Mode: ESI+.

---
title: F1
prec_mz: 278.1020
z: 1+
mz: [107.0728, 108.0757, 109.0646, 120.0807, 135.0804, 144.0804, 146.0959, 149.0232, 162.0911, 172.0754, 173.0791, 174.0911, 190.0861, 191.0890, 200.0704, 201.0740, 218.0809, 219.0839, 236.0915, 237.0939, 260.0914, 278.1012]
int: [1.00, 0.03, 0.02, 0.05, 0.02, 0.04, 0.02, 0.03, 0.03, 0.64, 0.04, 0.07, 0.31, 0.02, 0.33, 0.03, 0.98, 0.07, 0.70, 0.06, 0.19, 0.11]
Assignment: C14H16NO5+; most likely C14H15NO5 as [M+H]+. No structure assigned. Retention 3.4 min.
Assigned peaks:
  107.0728 = C7H9N+•
  120.0807 = C8H10N+
  144.0804 = C10H10N+
  172.0754 = C11H10NO+
  174.0911 = C11H12NO+
  190.0861 = C11H12NO2+ (loss of C3H4O3)
  200.0704 = C12H10NO2+ (loss of C2H6O3)
  218.0809 = C12H12NO3+ (loss of C2H4O2)
  236.0915 = C12H14NO4+ (loss of C2H2O)
  260.0914 = C14H14NO4+ (loss of H2O)
  278.1012 = precursor

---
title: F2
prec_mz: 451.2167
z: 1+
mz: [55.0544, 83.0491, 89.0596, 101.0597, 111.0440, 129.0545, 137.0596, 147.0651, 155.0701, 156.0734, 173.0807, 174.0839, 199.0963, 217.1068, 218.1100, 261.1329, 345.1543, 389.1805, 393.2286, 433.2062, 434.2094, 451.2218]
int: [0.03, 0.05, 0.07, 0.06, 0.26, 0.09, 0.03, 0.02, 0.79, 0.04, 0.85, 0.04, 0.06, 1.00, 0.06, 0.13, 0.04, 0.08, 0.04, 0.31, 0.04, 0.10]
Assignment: C20H35O11+; most likely C20H34O11 as [M+H]+. No structure assigned. Retention 3.9 min.
Chance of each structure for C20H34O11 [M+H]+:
  0.08 O=C(O)CCCCC(=O)OCCOCCOC(=O)CCCCC(=O)OCCOCCO (in silico)
  0.06 O=C(CCCCC(=O)OCCOCCOC(=O)CCCCC(=O)OCCO)OCCO (in silico)
  0.86 not listed
Assigned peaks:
  83.0491 = C5H7O+
  89.0596 = C4H9O2+
  101.0597 = C5H9O2+
  111.0440 = C6H7O2+
  129.0545 = C6H9O3+
  155.0701 = C8H11O3+
  173.0807 = C8H13O4+
  199.0963 = C10H15O4+
  217.1068 = C10H17O5+
  261.1329 = C12H21O6+
  389.1805 = C18H29O9+ (loss of C2H6O2)
  433.2062 = C20H33O10+ (loss of H2O)
  451.2218 = precursor

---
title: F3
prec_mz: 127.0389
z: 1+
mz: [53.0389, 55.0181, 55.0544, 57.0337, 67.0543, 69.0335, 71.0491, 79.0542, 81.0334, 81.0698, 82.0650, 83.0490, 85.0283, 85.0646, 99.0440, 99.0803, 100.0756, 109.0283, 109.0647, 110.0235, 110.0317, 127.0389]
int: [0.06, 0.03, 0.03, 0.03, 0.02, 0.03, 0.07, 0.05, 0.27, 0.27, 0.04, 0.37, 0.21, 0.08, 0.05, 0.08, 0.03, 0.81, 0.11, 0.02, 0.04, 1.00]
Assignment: Level 3: related to the [M+H-H2O]+ ion of 3,4-dihydroxyphenylglycol, OCC(O)c1ccc(O)c(O)c1, with -C2H2 (-26.0157 Da). Ion formula C6H7O3+. The scaffold is a hypothesis. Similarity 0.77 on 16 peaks. Retention 0.5 min.
Assigned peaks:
  53.0389 = C4H5+ (loss of C2H2O3)
  55.0544 = C4H7+ (loss of C2O3)
  57.0337 = C3H5O+ (loss of C3H2O2)
  69.0335 = C4H5O+ (loss of C2H2O2)
  71.0491 = C4H7O+ (loss of C2O2)
  81.0334 = C5H5O+ (loss of CH2O2)
  83.0490 = C5H7O+ (loss of CO2)
  85.0283 = C4H5O2+ (loss of C2H2O)
  99.0440 = C5H7O2+ (loss of CO)
  109.0283 = C6H5O2+ (loss of H2O)
  127.0389 = precursor

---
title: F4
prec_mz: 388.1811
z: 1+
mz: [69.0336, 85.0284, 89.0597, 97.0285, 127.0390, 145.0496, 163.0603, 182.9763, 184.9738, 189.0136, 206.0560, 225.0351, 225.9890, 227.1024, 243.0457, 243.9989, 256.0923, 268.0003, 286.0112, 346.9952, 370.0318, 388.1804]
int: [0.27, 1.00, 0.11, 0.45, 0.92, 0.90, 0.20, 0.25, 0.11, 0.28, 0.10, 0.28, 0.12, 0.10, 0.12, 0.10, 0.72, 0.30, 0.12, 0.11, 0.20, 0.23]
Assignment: C14H30NO11+; most likely C14H26O11 as [M+NH4]+. No structure assigned. Retention 0.4 min.
Assigned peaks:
  69.0336 = C4H5O+
  85.0284 = C4H5O2+
  89.0597 = C4H9O2+
  97.0285 = C5H5O2+
  127.0390 = C6H7O3+
  145.0496 = C6H9O4+
  163.0603 = C6H11O5+
  182.9763 = C3H3O9+
  388.1804 = precursor

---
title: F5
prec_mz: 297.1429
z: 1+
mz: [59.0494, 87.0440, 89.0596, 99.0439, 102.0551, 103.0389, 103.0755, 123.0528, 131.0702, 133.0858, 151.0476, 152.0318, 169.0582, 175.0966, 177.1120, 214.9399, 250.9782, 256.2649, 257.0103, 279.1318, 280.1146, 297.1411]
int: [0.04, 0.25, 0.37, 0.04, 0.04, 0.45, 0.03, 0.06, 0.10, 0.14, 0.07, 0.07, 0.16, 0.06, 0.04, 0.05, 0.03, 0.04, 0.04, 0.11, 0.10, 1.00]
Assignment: C12H22N2NaO5+; most likely C12H22N2O5 as [M+Na]+. No structure assigned. Retention 1.3 min.
Assigned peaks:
  59.0494 = C3H7O+
  87.0440 = C4H7O2+
  89.0596 = C4H9O2+
  99.0439 = C5H7O2+
  102.0551 = C4H8NO2+
  103.0389 = C4H7O3+
  103.0755 = C5H11O2+
  123.0528 = C4H8N2NaO+
  131.0702 = C6H11O3+
  133.0858 = C6H13O3+
  151.0476 = C5H8N2NaO2+
  152.0318 = C5H7NNaO3+
  169.0582 = C5H10N2NaO3+
  175.0966 = C8H15O4+
  177.1120 = C8H17O4+
  279.1318 = C12H20N2NaO4+ (loss of H2O)
  280.1146 = C12H19NNaO5+ (loss of NH3)
  297.1411 = precursor

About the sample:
Source given for the study: built environment
MS platform: Q Exactive
Surface location: floor_addIfOfficeOrLab
Setting: teaching building
Material: metal surface swab
Method: C18 positive ESI Q Exactive Plus
Extract: 50% ethanol
Study: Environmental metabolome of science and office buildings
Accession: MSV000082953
